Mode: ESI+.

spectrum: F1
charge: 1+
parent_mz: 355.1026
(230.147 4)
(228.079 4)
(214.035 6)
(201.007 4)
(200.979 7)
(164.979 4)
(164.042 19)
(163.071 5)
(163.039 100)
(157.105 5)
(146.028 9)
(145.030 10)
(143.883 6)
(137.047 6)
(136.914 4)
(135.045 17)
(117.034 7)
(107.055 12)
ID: The ion is C16H19O9+. Likely class: Cinnamic acids and derivatives. (p = 1.00). Retention 4.3 min.
Possible structures for C16H18O9 [M+H]+ (probability): 0.24 Chlorogenic Acid, O=C(C=Cc1ccc(O)c(O)c1)OC1CC(O)(C(=O)O)CC(O)C1O; 0.06 O=COC1(O)CC(O)C(O)C(OC(=O)C=Cc2ccc(O)c(O)c2)C1; 0.05 Cryptochlorogenic acid, O=C(C=Cc1ccc(O)c(O)c1)OC1C(O)CC(O)(C(=O)O)CC1O; 0.04 O=C(O)C1(O)CC(O)C(O)(C(=O)C=Cc2ccc(O)c(O)c2)C(O)C1; 0.04 O=C(C=Cc1ccc(O)c(O)c1)OC1CC(O)CC(O)(C(=O)O)C1O; 0.57 something else

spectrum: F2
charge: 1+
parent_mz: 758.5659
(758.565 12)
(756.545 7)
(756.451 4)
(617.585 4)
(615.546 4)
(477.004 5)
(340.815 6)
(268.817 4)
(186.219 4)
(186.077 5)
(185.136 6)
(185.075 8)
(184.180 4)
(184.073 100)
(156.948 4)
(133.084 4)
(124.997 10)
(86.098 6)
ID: PC 34:2, C42H80NO8P, [M+H]+; phosphatidylcholine by its class-specific fragments. Retention 12.6 min.

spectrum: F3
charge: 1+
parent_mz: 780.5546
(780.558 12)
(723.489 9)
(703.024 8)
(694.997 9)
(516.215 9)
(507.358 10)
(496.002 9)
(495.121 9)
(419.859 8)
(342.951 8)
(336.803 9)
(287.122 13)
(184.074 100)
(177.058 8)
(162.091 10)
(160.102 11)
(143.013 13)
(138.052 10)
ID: phosphatidylcholine; PC 36:5; C44H78NO8P; [M+H]+. Retention 10.3 min.

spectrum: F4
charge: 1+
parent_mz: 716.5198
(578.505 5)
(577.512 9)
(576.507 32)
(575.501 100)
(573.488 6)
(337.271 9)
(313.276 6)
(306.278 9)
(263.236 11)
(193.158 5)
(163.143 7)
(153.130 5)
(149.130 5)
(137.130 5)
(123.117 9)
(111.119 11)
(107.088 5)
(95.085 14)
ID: phosphatidylethanolamine; PE 34:2; C39H74NO8P; [M+H]+. Sum composition; the individual chains are not resolved. Retention 12.1 min.

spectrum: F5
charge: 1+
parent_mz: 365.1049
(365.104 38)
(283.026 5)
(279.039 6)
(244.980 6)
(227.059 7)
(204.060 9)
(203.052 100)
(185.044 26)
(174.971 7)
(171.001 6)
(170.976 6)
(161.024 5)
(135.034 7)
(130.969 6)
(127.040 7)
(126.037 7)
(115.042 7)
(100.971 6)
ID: Assigned ions: 283.026 C6H12NaO11+, 203.052 C6H12NaO6+, 185.044 C8H9O5+, 174.971 CH3O10+, 161.024 C9H5O3+, 127.040 C6H7O3+. The ion is C12H22NaO11+. (p = 0.99). Retention 0.3 min.

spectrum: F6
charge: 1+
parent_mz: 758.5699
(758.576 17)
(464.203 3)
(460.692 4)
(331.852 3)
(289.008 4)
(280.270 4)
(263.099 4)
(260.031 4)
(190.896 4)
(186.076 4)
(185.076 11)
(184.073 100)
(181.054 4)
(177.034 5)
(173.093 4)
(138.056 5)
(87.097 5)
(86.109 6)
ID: [M+H]+ of PC 34:2, C42H80NO8P (rule-based lipid annotation). Only the total of carbons and double bonds is known. Retention 11.6 min.

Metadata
Mass spectrometer: maXis Impact
Sample metadata: run type: blank; method: C18 reversed-phase, positive polarity, maXis Impact
Title: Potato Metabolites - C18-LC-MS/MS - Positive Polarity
